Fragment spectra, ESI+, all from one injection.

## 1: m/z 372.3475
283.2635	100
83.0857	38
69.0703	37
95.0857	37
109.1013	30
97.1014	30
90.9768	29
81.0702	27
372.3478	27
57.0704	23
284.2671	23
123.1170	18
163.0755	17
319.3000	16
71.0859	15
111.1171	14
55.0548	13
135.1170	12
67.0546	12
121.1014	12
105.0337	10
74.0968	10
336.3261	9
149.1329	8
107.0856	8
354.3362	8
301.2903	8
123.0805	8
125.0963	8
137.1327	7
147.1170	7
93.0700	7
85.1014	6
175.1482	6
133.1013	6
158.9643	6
Ion formula C22H46NO3+; adduct and structure open. Estimated probability 1.00. tR 318 s.
Structure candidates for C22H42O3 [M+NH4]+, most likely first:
- 6-heptadecyl-4-hydroxyoxan-2-one, CCCCCCCCCCCCCCCCCC1CC(O)CC(=O)O1 0.10
- something else 0.90
Assigned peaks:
- 55.0548 C4H7+
- 57.0704 C4H9+
- 67.0546 C5H7+
- 69.0703 C5H9+
- 71.0859 C5H11+
- 81.0702 C6H9+
- 83.0857 C6H11+
- 85.1014 C6H13+
- 93.0700 C7H9+
- 95.0857 C7H11+
- 97.1014 C7H13+
- 107.0856 C8H11+
- 109.1013 C8H13+
- 111.1171 C8H15+
- 121.1014 C9H13+
- 123.1170 C9H15+
- 125.0963 C8H13O+
- 133.1013 C10H13+
- 135.1170 C10H15+
- 137.1327 C10H17+
- 147.1170 C11H15+
- 149.1329 C11H17+
- 175.1482 C13H19+
- 283.2635 C18H35O2+ (loss of C4H11NO)
- 301.2903 C22H37+ (loss of H9NO3)
- 319.3000 C22H39O+ (loss of 2 H2O + NH3)
- 336.3261 C22H42NO+ (loss of 2 H2O)
- 354.3362 C22H44NO2+ (loss of H2O)
- 372.3478 C22H46NO3+ precursor

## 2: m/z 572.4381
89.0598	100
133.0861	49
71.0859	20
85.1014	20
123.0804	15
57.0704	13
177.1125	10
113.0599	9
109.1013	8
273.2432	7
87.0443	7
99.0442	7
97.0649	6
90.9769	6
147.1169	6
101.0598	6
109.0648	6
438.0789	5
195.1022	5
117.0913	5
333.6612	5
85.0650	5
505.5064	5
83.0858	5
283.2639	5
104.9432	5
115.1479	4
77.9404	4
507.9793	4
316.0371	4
C28H62NO10+; most likely C28H58O10 as [M+NH4]+. No structure assigned. Estimated probability 0.94. tR 312 s.
Structure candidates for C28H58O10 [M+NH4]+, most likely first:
- CCCCCCCCCCOCCOCCOCCOCCOCCOCCOCCOCCOCCO 0.53
- CC(C)CCCCCCCOCCOCCOCCOCCOCCOCCOCCOCCOCCO 0.04
- something else 0.43
Assigned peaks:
- 57.0704 C4H9+
- 71.0859 C5H11+
- 83.0858 C6H11+
- 85.0650 C5H9O+
- 85.1014 C6H13+
- 87.0443 C4H7O2+
- 89.0598 C4H9O2+
- 97.0649 C6H9O+
- 99.0442 C5H7O2+
- 101.0598 C5H9O2+
- 109.0648 C7H9O+
- 109.1013 C8H13+
- 113.0599 C6H9O2+
- 115.1479 C8H19+
- 117.0913 C6H13O2+
- 133.0861 C6H13O3+
- 147.1169 C11H15+
- 177.1125 C8H17O4+
- 195.1022 C11H15O3+
- 273.2432 C16H33O3+
- 283.2639 C18H35O2+

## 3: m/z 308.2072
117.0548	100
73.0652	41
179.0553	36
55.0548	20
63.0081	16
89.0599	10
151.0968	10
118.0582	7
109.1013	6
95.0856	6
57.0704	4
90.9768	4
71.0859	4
C14H30NO6+; most likely C14H26O6 as [M+NH4]+. No structure assigned. Estimated probability 0.95. tR 320 s.
Structure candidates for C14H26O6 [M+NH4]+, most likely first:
- CC(OC(=O)OC(C)(C)C)C(C)OC(=O)OC(C)(C)C 0.11
- CC(C)(C)OC(=O)OCCCCOC(=O)OC(C)(C)C (in silico) 0.08
- butan-2-yl 3-butan-2-yloxycarbonyloxybutan-2-yl carbonate, CCC(C)OC(=O)OC(C)C(C)OC(=O)OC(C)CC 0.04
- something else 0.77
Assigned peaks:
- 55.0548 C4H7+
- 57.0704 C4H9+
- 63.0081 CH3O3+
- 71.0859 C5H11+
- 73.0652 C4H9O+
- 89.0599 C4H9O2+
- 95.0856 C7H11+
- 109.1013 C8H13+
- 117.0548 C5H9O3+
- 151.0968 C6H15O4+
- 179.0553 C6H11O6+

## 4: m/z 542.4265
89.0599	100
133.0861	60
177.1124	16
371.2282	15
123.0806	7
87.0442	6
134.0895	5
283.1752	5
C27H60NO9+; most likely C27H56O9 as [M+NH4]+. No structure assigned. Estimated probability 0.97. tR 325 s.
Structure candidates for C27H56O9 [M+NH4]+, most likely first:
- CCCCCCCCCCCOCCOCCOCCOCCOCCOCCOCCOCCO 0.18
- CCCCCCCCCC(C)OCCOCCOCCOCCOCCOCCOCCOCCO (in silico) 0.10
- CCCCCCCCC(CC)OCCOCCOCCOCCOCCOCCOCCOCCO (in silico) 0.04
- something else 0.68
Assigned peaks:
- 87.0442 C4H7O2+
- 89.0599 C4H9O2+
- 133.0861 C6H13O3+
- 177.1124 C8H17O4+
- 283.1752 C12H27O7+
- 371.2282 C16H35O9+

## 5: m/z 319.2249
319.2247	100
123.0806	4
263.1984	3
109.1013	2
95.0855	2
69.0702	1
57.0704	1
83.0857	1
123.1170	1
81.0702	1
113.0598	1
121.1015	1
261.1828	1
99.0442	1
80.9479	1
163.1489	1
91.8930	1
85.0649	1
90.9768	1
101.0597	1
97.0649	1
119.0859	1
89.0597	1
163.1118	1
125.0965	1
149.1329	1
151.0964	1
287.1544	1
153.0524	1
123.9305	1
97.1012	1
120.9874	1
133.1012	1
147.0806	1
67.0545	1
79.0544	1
Ion formula C18H32NaO3+; adduct and structure open. This ion alone may not settle the call. Estimated probability 0.95. tR 313 s.
Assigned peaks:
- 57.0704 C4H9+
- 67.0545 C5H7+
- 69.0702 C5H9+
- 79.0544 C6H7+
- 81.0702 C6H9+
- 83.0857 C6H11+
- 85.0649 C5H9O+
- 95.0855 C7H11+
- 97.0649 C6H9O+
- 97.1012 C7H13+
- 99.0442 C5H7O2+
- 101.0597 C5H9O2+
- 109.1013 C8H13+
- 113.0598 C6H9O2+
- 119.0859 C9H11+
- 121.1015 C9H13+
- 123.1170 C9H15+
- 125.0965 C8H13O+
- 133.1012 C10H13+
- 147.0806 C10H11O+
- 149.1329 C11H17+
- 153.0524 C6H10NaO3+
- 163.1118 C11H15O+
- 163.1489 C12H19+
- 261.1828 C15H26NaO2+ (loss of C3H6O)
- 263.1984 C15H28NaO2+ (loss of C3H4O)
- 319.2247 C18H32NaO3+ precursor

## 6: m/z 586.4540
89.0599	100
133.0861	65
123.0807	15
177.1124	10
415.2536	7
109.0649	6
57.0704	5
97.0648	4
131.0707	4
C29H64NO10+; most likely C29H60O10 as [M+NH4]+. No structure assigned. Estimated probability 0.93. tR 324 s.
Structure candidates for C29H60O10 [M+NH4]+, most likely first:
- CCCCCCCCCCCOCCOCCOCCOCCOCCOCCOCCOCCOCCO 0.17
- CCCCCCCCCC(C)OCCOCCOCCOCCOCCOCCOCCOCCOCCO (in silico) 0.05
- something else 0.78
Assigned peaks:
- 57.0704 C4H9+
- 89.0599 C4H9O2+
- 97.0648 C6H9O+
- 109.0649 C7H9O+
- 131.0707 C6H11O3+
- 133.0861 C6H13O3+
- 177.1124 C8H17O4+
- 415.2536 C18H39O10+

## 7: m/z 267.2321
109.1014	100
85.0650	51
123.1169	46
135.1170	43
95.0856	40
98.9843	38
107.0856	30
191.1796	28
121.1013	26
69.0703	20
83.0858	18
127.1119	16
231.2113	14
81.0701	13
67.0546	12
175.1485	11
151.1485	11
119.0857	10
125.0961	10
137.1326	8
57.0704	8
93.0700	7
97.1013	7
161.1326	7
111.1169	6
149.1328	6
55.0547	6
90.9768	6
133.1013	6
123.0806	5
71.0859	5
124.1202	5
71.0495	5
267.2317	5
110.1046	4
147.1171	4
C17H31O2+; most likely C17H30O2 as [M+H]+. No structure assigned. Estimated probability 0.79. tR 323 s.
Assigned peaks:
- 55.0547 C4H7+
- 57.0704 C4H9+
- 67.0546 C5H7+
- 69.0703 C5H9+
- 71.0495 C4H7O+
- 71.0859 C5H11+
- 81.0701 C6H9+
- 83.0858 C6H11+
- 85.0650 C5H9O+
- 93.0700 C7H9+
- 95.0856 C7H11+
- 97.1013 C7H13+
- 107.0856 C8H11+
- 109.1014 C8H13+
- 111.1169 C8H15+
- 119.0857 C9H11+
- 121.1013 C9H13+
- 123.1169 C9H15+
- 125.0961 C8H13O+
- 127.1119 C8H15O+
- 133.1013 C10H13+
- 135.1170 C10H15+
- 137.1326 C10H17+
- 149.1328 C11H17+
- 151.1485 C11H19+
- 191.1796 C14H23+ (loss of C3H8O2)
- 231.2113 C17H27+ (loss of 2 H2O)
- 267.2317 C17H31O2+ precursor

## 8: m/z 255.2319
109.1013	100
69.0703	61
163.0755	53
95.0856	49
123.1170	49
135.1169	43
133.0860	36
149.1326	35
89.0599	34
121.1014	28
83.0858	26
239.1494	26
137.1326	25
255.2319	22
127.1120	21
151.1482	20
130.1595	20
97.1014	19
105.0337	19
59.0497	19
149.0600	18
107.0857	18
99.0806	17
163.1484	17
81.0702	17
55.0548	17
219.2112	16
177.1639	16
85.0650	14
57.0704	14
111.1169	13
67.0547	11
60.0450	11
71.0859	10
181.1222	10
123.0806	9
Ion formula C16H31O2+; adduct and structure open. Estimated probability 1.00. tR 314 s.
Assigned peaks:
- 55.0548 C4H7+
- 57.0704 C4H9+
- 59.0497 C3H7O+
- 67.0547 C5H7+
- 69.0703 C5H9+
- 71.0859 C5H11+
- 81.0702 C6H9+
- 83.0858 C6H11+
- 85.0650 C5H9O+
- 95.0856 C7H11+
- 97.1014 C7H13+
- 99.0806 C6H11O+
- 107.0857 C8H11+
- 109.1013 C8H13+
- 111.1169 C8H15+
- 121.1014 C9H13+
- 123.1170 C9H15+
- 127.1120 C8H15O+
- 135.1169 C10H15+
- 137.1326 C10H17+
- 151.1482 C11H19+
- 177.1639 C13H21+ (loss of C3H10O2)
- 219.2112 C16H27+ (loss of 2 H2O)
- 255.2319 C16H31O2+ precursor

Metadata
Instrument: Q Exactive
Run type: blank
Method: C18 positive mode DDA Q Exactive
Title: Maternal Infant Mouse Antibiotics
Keywords: antibiotics, milk
